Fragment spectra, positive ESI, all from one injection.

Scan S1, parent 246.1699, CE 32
strong (>30%): 85.028 [C4H5O2+] 99.044 [C5H7O2+] 109.065 [C7H9O+] 169.085 [C9H13O3+ (C3H11NO lost)] 211.132 [C12H19O3+ (H2O + NH3 lost)] 246.170 [precursor]
medium (5-30%): 72.080 81.070 [C6H9+] 100.075 101.059 [C5H9O2+] 123.080 147.117 [C11H15+ (CH9NO4 lost)] 187.096 [C9H15O4+ (C3H9N lost)] 193.121 [C12H17O2+ (2 H2O + NH3 lost)] 211.096 228.171 229.106 229.143 [C12H21O4+ (NH3 lost)]
-> Likely formula C12H20O4 ([M+NH4]+, ion C12H24NO4+). Observed at 79 s.

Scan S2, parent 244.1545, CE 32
strong (>30%): 121.101 123.080 149.096 [C10H13O+ (C2H9NO3 lost)] 167.106 [C10H15O2+ (C2H7NO2 lost)] 169.085 [C9H13O3+ (C3H9NO lost)] 227.127 [C12H19O4+ (NH3 lost)]
medium (5-30%): 93.070 [C7H9+] 95.085 [C7H11+] 99.044 [C5H7O2+] 107.085 [C8H11+] 109.065 [C7H9O+] 111.080 [C7H11O+] 113.059 [C6H9O2+] 139.111 [C9H15O+] 181.122 [C11H17O2+ (CH5NO2 lost)] 191.106 [C12H15O2+ (2 H2O + NH3 lost)] 209.117 [C12H17O3+ (H2O + NH3 lost)] 226.179
-> The ion is C12H22NO4+. Observed at 57 s.

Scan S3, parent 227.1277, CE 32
strong (>30%): 109.065 [C7H9O+] 121.101 123.080 167.106 [C10H15O2+ (C2H4O2 lost)] 169.085 [C9H13O3+ (C3H6O lost)]
medium (5-30%): 81.070 [C6H9+] 97.065 [C6H9O+] 99.044 [C5H7O2+] 107.085 [C8H11+] 111.044 [C6H7O2+] 113.059 [C6H9O2+] 139.111 [C9H15O+ (C3H4O3 lost)] 145.101 [C11H13+ (CH6O4 lost)] 149.096 [C10H13O+ (C2H6O3 lost)] 163.111 [C11H15O+ (CH2O2 + H2O lost)] 191.106 [C12H15O2+ (2 H2O lost)] 209.116 [C12H17O3+ (H2O lost)] 227.127 [precursor]
-> The ion is C12H19O4+. Observed at 89 s.

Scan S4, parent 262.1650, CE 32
strong (>30%): 99.080 [C6H11O+] 101.059 [C5H9O2+] 109.065 [C7H9O+] 113.060 [C6H9O2+] 127.075 [C7H11O2+] 169.086 [C9H13O3+ (C3H11NO2 lost)] 227.128 [C12H19O4+ (H2O + NH3 lost)]
medium (5-30%): 57.034 [C3H5O+] 81.070 [C6H9+] 97.065 [C6H9O+] 111.044 [C6H7O2+] 111.080 [C7H11O+] 121.101 123.080 167.106 [C10H15O2+ (C2H9NO3 lost)] 185.116 [C10H17O3+ (C2H7NO2 lost)] 209.117 [C12H17O3+ (2 H2O + NH3 lost)] 245.138 [C12H21O5+ (NH3 lost)]
-> The ion is C12H24NO5+. Observed at 47 s.

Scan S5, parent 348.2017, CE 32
strong (>30%): 97.065 [C6H9O+] 99.044 [C5H7O2+] 101.059 [C5H9O2+] 109.065 [C7H9O+] 113.059 [C6H9O2+] 123.080 169.086 [C9H13O3+] 331.173 [C16H27O7+ (NH3 lost)]
medium (5-30%): 55.054 [C4H7+] 57.034 [C3H5O+] 59.049 [C3H7O+] 81.070 [C6H9+] 95.086 [C7H11+] 111.080 [C7H11O+] 115.075 [C6H11O2+] 301.008 313.162 [C16H25O6+ (H2O + NH3 lost)] 348.201 [precursor]
-> The ion is C16H30NO7+. Observed at 46 s.

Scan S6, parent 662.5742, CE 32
strong (>30%): 341.305 [C21H41O3+] 627.535 [C41H71O4+ (H2O + NH3 lost)]
medium (5-30%): 57.070 [C4H9+] 67.054 [C5H7+] 71.085 [C5H11+] 79.054 [C6H7+] 81.070 [C6H9+] 91.054 [C7H7+] 95.085 [C7H11+] 105.070 [C8H9+] 203.180 [C15H23+] 269.225 [C20H29+] 287.236 [C20H31O+] 300.999 327.078 361.275 [C23H37O3+] 495.265 645.551
-> Head-group and chain ions give diacylglycerol: DG 18:0_20:4, C41H72O5, [M+NH4]+. Observed at 68 s.

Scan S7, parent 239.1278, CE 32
strong (>30%): 109.065 [C7H9O+] 111.044 [C6H7O2+] 111.080 [C7H11O+] 113.059 [C6H9O2+] 123.080 151.111 [C10H15O+ (C3H4O3 lost)] 161.096 [C11H13O+ (C2H6O3 lost)] 175.111 [C12H15O+ (CH2O2 + H2O lost)] 179.106 [C11H15O2+ (C2H4O2 lost)] 181.085 [C10H13O3+ (C3H6O lost)] 193.122 [C12H17O2+ (CH2O2 lost)] 203.106 [C13H15O2+ (2 H2O lost)] 221.117 [C13H17O3+ (H2O lost)] 239.128 [precursor]
medium (5-30%): 89.060 [C4H9O2+] 101.059 [C5H9O2+] 133.101 [C10H13+] 137.096 [C9H13O+]
-> The ion is C13H19O4+. Observed at 90 s.

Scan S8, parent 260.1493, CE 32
strong (>30%): 95.085 [C7H11+] 97.065 [C6H9O+] 99.044 [C5H7O2+] 109.065 [C7H9O+] 109.101 [C8H13+] 137.096 [C9H13O+] 155.106 [C9H15O2+] 165.090 [C10H13O2+ (C2H9NO3 lost)] 169.086 [C9H13O3+ (C3H9NO2 lost)] 179.106 [C11H15O2+ (CH7NO3 lost)] 197.117 [C11H17O3+ (CH5NO2 lost)] 207.101 [C12H15O3+ (2 H2O + NH3 lost)] 225.112 [C12H17O4+ (H2O + NH3 lost)] 243.122 [C12H19O5+ (NH3 lost)] 260.149 [precursor]
medium (5-30%): 111.044 [C6H7O2+] 123.080 183.101 [C10H15O3+ (C2H7NO2 lost)]
-> The ion is C12H22NO5+. Observed at 84 s.

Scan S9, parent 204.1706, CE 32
strong (>30%): 72.081 [C4H10N+] 116.070 [C5H10NO2+ (C4H12N2 lost)] 187.144 [C9H19N2O2+ (NH3 lost)] 204.170 [precursor]
medium (5-30%): 58.065 [C3H8N+] 88.039 [C3H6NO2+] 130.086 [C6H12NO2+ (C3H10N2 lost)] 133.097 [C5H13N2O2+ (C4H9N lost)]
weak (<5%): 84.081 [C5H10N+] 112.112 [C7H14N+ (C2H8N2O2 lost)] 113.115 130.142 155.117 [C8H15N2O+ (CH7NO lost)]
-> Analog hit: 3-hydroxypropionyl spermidine | NCCCNCCCCNC(=O)CCO | [M+H]+ | delta -14.0157 | -CH2. That gives C9H21N3O2 ([M+H]+). Likely change: one CH2 fewer (demethylated form or lower homolog). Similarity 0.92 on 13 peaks. Observed at 77 s.

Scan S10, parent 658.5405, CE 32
strong (>30%): 313.273 [C19H37O3+]
medium (5-30%): 57.070 [C4H9+] 67.054 [C5H7+] 71.085 [C5H11+] 79.054 [C6H7+] 81.070 [C6H9+] 90.977 91.054 [C7H7+] 95.086 [C7H11+] 114.893 158.963 202.990 203.994 226.951 293.225 [C22H29+] 311.236 [C22H31O+] 385.273 [C25H37O3+] 623.503 [C41H67O4+ (H2O + NH3 lost)]
-> Fragments are those of a diacylglycerol. Mass fits DG 16:0_22:6, C41H68O5, as [M+NH4]+. Observed at 81 s.

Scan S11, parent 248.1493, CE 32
strong (>30%): 71.049 [C4H7O+] 85.065 [C5H9O+] 97.065 [C6H9O+] 99.044 [C5H7O2+] 111.080 [C7H11O+] 113.059 [C6H9O2+] 153.091 [C9H13O2+ (C2H9NO3 lost)] 213.112 [C11H17O4+ (H2O + NH3 lost)]
medium (5-30%): 93.070 [C7H9+] 101.059 [C5H9O2+] 107.085 [C8H11+] 109.065 [C7H9O+] 111.044 [C6H7O2+] 125.096 [C8H13O+] 127.075 [C7H11O2+] 137.096 [C9H13O+] 171.101 [C9H15O3+ (C2H7NO2 lost)] 231.123 [C11H19O5+ (NH3 lost)]
-> Likely formula C11H18O5 ([M+NH4]+, ion C11H22NO5+). Observed at 89 s.

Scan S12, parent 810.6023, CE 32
strong (>30%): 184.073 [C5H15NO4P+]
medium (5-30%): 86.096 [C5H12N+] 125.000 [C2H6O4P+] 810.601 [precursor]
weak (<5%): 60.081 [C3H10N+]
-> [M+H]+ of PC 38:4, C46H84NO8P (rule-based lipid annotation). Sum composition; the individual chains are not resolved. Observed at 43 s.

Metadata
Organism: Mus musculus
Acquired on: Thermo Q Exactive HF hybrid Orbitrap
This injection: medium: standard chow diet; material: liver
Study: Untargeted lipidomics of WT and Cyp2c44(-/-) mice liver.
